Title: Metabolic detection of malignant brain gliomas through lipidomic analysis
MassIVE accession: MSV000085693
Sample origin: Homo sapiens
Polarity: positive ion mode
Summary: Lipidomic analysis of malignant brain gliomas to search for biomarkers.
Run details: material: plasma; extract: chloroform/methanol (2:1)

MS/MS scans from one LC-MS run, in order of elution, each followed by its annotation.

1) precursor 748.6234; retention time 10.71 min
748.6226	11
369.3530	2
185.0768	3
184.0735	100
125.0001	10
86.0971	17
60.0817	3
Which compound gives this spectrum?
Lipid: PC O-34:0 (C42H86NO7P, [M+H]+).
Fragment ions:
- 748.6226 = C42H87NO7P+ (precursor)
- 125.0001 = C2H6O4P+
- 86.0971 = C5H12N+

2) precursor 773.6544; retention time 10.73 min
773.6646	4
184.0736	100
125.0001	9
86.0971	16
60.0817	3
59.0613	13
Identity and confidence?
SM 39:1;O2, C44H89N2O6P, [M+H]+; sphingomyelin by its class-specific fragments. Only the total of carbons and double bonds is known.
Fragment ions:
- 773.6646 = C44H90N2O6P+ (precursor)
- 125.0001 = C2H6O4P+
- 86.0971 = C5H12N+
- 59.0613 = C2H7N2+

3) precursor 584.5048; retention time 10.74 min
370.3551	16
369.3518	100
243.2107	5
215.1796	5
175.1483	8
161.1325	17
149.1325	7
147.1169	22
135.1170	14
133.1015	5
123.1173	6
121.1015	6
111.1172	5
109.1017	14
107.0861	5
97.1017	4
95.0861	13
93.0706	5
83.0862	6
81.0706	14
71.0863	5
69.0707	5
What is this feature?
Best ion formula, uncertain: C38H66NO3+.
Fragment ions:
- 369.3518 = C27H45+
- 243.2107 = C18H27+
- 215.1796 = C16H23+
- 175.1483 = C13H19+
- 161.1325 = C12H17+
- 149.1325 = C11H17+
- 147.1169 = C11H15+
- 135.1170 = C10H15+
- 133.1015 = C10H13+
- 123.1173 = C9H15+
- 121.1015 = C9H13+
- 111.1172 = C8H15+
- 109.1017 = C8H13+
- 107.0861 = C8H11+
- 97.1017 = C7H13+
- 95.0861 = C7H11+
- 93.0706 = C7H9+
- 83.0862 = C6H11+
- 81.0706 = C6H9+
- 71.0863 = C5H11+
- 69.0707 = C5H9+
Candidates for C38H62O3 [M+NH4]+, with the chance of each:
- CC(C)=CCCC(C)=CCOC(=O)OC1CCC2(C)C(=CCC3C2CCC2(C)C(C(C)CCCC(C)C)CCC32)C1 10%
- not listed 90%

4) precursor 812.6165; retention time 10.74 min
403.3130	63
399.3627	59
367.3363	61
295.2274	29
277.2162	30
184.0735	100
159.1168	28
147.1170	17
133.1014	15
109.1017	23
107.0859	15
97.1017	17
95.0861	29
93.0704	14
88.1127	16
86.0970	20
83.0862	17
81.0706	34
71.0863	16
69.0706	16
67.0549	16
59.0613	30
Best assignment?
Lipid: PC 38:3 (C46H86NO8P, [M+H]+).
Fragment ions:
- 399.3627 = C28H47O+
- 367.3363 = C27H43+
- 295.2274 = C18H31O3+
- 277.2162 = C18H29O2+
- 159.1168 = C12H15+
- 147.1170 = C11H15+
- 133.1014 = C10H13+
- 109.1017 = C8H13+
- 107.0859 = C8H11+
- 97.1017 = C7H13+
- 95.0861 = C7H11+
- 93.0704 = C7H9+
- 88.1127 = C5H14N+
- 86.0970 = C5H12N+
- 83.0862 = C6H11+
- 81.0706 = C6H9+
- 71.0863 = C5H11+
- 69.0706 = C5H9+
- 67.0549 = C5H7+

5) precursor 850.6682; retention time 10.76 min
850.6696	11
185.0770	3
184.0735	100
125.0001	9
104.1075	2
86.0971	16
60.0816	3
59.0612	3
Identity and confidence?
[M+H]+ of PC O-42:5, C50H92NO7P (rule-based lipid annotation).
Fragment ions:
- 850.6696 = C50H93NO7P+ (precursor)
- 125.0001 = C2H6O4P+
- 86.0971 = C5H12N+
